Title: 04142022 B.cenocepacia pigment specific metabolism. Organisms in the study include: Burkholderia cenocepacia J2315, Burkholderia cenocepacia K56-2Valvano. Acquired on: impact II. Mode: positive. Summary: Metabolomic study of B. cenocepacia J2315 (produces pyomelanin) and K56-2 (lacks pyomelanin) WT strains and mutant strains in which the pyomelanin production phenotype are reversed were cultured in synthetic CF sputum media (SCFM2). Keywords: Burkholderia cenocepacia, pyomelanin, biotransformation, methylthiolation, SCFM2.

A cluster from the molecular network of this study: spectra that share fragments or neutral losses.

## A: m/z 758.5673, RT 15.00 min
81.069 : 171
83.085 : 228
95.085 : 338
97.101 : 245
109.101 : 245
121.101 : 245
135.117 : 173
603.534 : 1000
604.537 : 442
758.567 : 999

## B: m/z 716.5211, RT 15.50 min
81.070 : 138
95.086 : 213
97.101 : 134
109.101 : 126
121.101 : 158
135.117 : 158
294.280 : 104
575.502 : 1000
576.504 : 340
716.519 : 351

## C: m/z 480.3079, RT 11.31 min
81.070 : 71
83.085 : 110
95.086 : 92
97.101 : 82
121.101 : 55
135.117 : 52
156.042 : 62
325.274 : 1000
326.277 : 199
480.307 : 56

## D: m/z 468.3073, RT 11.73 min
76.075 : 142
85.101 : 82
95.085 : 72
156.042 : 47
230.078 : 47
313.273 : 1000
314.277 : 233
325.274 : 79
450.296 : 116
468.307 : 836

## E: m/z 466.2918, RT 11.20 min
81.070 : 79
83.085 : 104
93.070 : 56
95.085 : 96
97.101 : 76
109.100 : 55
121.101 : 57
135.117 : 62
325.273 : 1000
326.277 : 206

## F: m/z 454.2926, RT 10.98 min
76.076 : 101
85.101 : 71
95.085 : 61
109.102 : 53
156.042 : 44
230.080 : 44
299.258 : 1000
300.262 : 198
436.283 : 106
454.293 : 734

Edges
C vs E: delta m/z 14.016, +CH2
B vs E: delta m/z 250.229, +C17H30O
A vs C: delta m/z 278.259, +C19H34O
C vs D: delta m/z 12.001, +C
D vs F: delta m/z 14.015, +CH2

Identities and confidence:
E: lysophosphatidylethanolamine; LPE 17:1; C22H44NO7P; [M+H]+.
C: Composition C23H47NO7P+; not identified further.
B: Lipid: PE 34:2 (C39H74NO8P, [M+H]+).
A: Best ion formula, uncertain: C42H81NO8P+.
D: Composition C22H47NO7P+; not identified further. Class: Glycerophospholipids.
F: Likely formula C21H44NO7P ([M+H]+, ion C21H45NO7P+). Class: Glycerophospholipids.
